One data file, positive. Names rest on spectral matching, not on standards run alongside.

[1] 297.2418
{43.018, 467} C2H3O+
{43.055, 305} C3H7+
{55.055, 284}
{57.071, 823} C4H9+
{67.055, 623} C5H7+
{69.070, 654} C5H9+
{71.086, 351} C5H11+
{79.054, 302} C6H7+
{81.070, 593} C6H9+
{83.085, 314} C6H11+
{93.070, 368} C7H9+
{95.049, 1000} C6H7O+
{95.086, 651} C7H11+
{97.065, 291} C6H9O+
{97.102, 302} C7H13+
{107.086, 280} C8H11+
{113.097, 376} C7H13O+
{121.102, 350} C9H13+
{123.116, 424} C9H15+
{125.096, 527} C8H13O+
{135.115, 403} C10H15+
{183.137, 383} C11H19O2+
What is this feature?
Ion formula C18H33O3+; adduct and structure open.

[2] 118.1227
{42.034, 47}
{44.050, 1000} C2H6N+
{45.034, 428} C2H5O+
{46.066, 55} C2H8N+
{58.066, 972} C3H8N+
{59.073, 707}
{72.081, 688} C4H10N+
{72.937, 95}
{74.096, 157} C4H12N+
{91.054, 63}
{100.112, 385} C6H14N+
{118.123, 194} C6H16NO+ (precursor)
Identity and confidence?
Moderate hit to N,N-Diethylethanolamine, CCN(CC)CCO; C6H15NO as [M+H]+. The formula is firmer than the structure. Compound class: Organic nitrogen compounds > Organonitrogen compounds. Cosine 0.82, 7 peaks.

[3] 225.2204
{41.039, 67} C3H5+
{43.018, 125} C2H3O+
{43.055, 1000} C3H7+
{55.053, 78} C4H7+
{57.034, 320} C3H5O+
{57.070, 316} C4H9+
{69.069, 147} C5H9+
{71.086, 440} C5H11+
{72.957, 100}
{81.070, 120} C6H9+
{83.085, 176} C6H11+
{95.086, 135} C7H11+
{99.079, 81}
{105.033, 64}
{105.069, 67}
{109.100, 183} C8H13+
{113.096, 64} C7H13O+
{114.967, 149}
{121.103, 85}
{123.115, 134}
{158.067, 98}
{166.976, 90}
Which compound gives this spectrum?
Ion formula C15H29O+; adduct and structure open.

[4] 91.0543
{41.039, 63} C3H5+
{51.023, 102} C4H3+
{65.039, 1000} C5H5+
{73.925, 43}
{91.054, 540} C7H7+ (precursor)
Best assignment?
Ion formula C7H7+; adduct and structure open.

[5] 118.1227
{44.050, 868} C2H6N+
{45.034, 446} C2H5O+
{46.065, 104} C2H8N+
{58.065, 1000} C3H8N+
{59.073, 930}
{71.930, 109}
{72.081, 755} C4H10N+
{72.936, 166}
{74.097, 255} C4H12N+
{100.112, 357} C6H14N+
{118.121, 208} C6H16NO+ (precursor)
Which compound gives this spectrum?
Formula C6H15NO, ion [M+H]+. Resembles N,N-Diethylethanolamine (C(C)N(CC)CCO) but not peak for peak; possibly an isomer. (Organic nitrogen compounds / Organonitrogen compounds). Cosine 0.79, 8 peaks.

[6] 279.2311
{55.055, 168} C4H7+
{57.070, 146} C4H9+
{67.055, 551} C5H7+
{69.070, 421} C5H9+
{71.087, 200}
{81.070, 1000} C6H9+
{83.050, 125}
{85.065, 108} C5H9O+
{85.101, 177} C6H13+
{93.070, 327} C7H9+
{95.086, 465} C7H11+
{107.086, 172} C8H11+
{109.101, 253} C8H13+
{121.101, 234} C9H13+
{123.116, 144} C9H15+
{125.093, 114}
{135.118, 117} C10H15+
{145.100, 122} C11H13+
{149.024, 190}
{163.110, 196} C11H15O+
{219.174, 528} C15H23O+
{279.228, 435} C18H31O2+ (precursor)
Annotation?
Ion formula C18H31O2+; adduct and structure open. Class: Fatty Acyls.

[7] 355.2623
{45.034, 795} C2H5O+
{55.054, 196} C4H7+
{57.070, 445} C4H9+
{81.070, 123} C6H9+
{83.086, 154} C6H11+
{93.069, 148} C7H9+
{101.096, 193} C6H13O+
{123.079, 100}
{137.095, 138} C9H13O+
{175.112, 116} C12H15O+
{175.145, 110}
{199.072, 158}
{199.145, 172}
{211.147, 110} C16H19+
{213.161, 141}
{227.143, 148} C16H19O+
{227.176, 160}
{241.194, 110} C18H25+
{285.221, 210} C20H29O+
{319.240, 215} C24H31+
{337.251, 1000} C24H33O+
{355.262, 994} C24H35O2+ (precursor)
Which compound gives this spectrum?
Ion formula C24H35O2+; adduct and structure open. Class: Steroids and steroid derivatives.

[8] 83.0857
{41.038, 593} C3H5+
{53.039, 128} C4H5+
{54.947, 50}
{55.055, 1000} C4H7+
{57.013, 44}
{67.041, 109}
Identity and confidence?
Ion formula C6H11+; adduct and structure open.

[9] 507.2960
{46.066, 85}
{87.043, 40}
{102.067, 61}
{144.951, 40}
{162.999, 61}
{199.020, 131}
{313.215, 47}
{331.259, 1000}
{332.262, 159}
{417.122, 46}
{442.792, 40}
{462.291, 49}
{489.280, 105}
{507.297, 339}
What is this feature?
Unassigned.

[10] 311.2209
{69.070, 202} C5H9+
{81.070, 788} C6H9+
{91.055, 240} C7H7+
{93.069, 203} C7H9+
{95.085, 555} C7H11+
{97.100, 287} C7H13+
{107.085, 197} C8H11+
{119.085, 514} C9H11+
{125.096, 188} C8H13O+
{131.084, 305} C10H11+
{133.100, 209} C10H13+
{135.116, 227} C10H15+
{145.100, 361} C11H13+
{147.115, 347}
{149.095, 491} C10H13O+
{157.100, 303} C12H13+
{159.117, 315} C12H15+
{163.111, 280} C11H15O+
{173.132, 397}
{239.180, 208} C18H23+
{257.186, 303}
{275.199, 1000} C18H27O2+
Which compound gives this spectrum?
Ion formula C18H31O4+; adduct and structure open.

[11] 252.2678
{41.039, 77} C3H5+
{43.019, 46}
{43.055, 581} C3H7+
{53.039, 128} C4H5+
{55.055, 445} C4H7+
{56.050, 1000} C3H6N+
{57.035, 53}
{57.070, 123} C4H9+
{67.055, 687} C5H7+
{69.069, 379} C5H9+
{71.085, 299} C5H11+
{79.054, 114} C6H7+
{81.070, 485} C6H9+
{83.085, 189} C6H11+
{85.064, 63}
{93.069, 53} C7H9+
{95.086, 328} C7H11+
{97.101, 85} C7H13+
{98.983, 164}
{99.080, 104}
{109.101, 120} C8H13+
{252.266, 291} C17H34N+ (precursor)
Identity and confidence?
Ion formula C17H34N+; adduct and structure open.

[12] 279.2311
{43.019, 126} C2H3O+
{55.054, 165} C4H7+
{57.070, 337} C4H9+
{67.055, 1000} C5H7+
{69.070, 374} C5H9+
{71.086, 99} C5H11+
{79.054, 78} C6H7+
{81.070, 479} C6H9+
{82.074, 120}
{85.064, 128} C5H9O+
{95.050, 109} C6H7O+
{95.086, 196} C7H11+
{97.100, 81} C7H13+
{99.079, 99}
{109.101, 325} C8H13+
{110.107, 86}
{121.101, 163} C9H13+
{123.116, 156} C9H15+
{131.083, 73}
{147.116, 176} C11H15+
{219.174, 424} C15H23O+
{279.230, 172} C18H31O2+ (precursor)
Best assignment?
Ion formula C18H31O2+; adduct and structure open. Class: Fatty Acyls.

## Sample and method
Organism or sample type: Homo sapiens
Instrument: 6545 Q-TOF LC/MS
Project: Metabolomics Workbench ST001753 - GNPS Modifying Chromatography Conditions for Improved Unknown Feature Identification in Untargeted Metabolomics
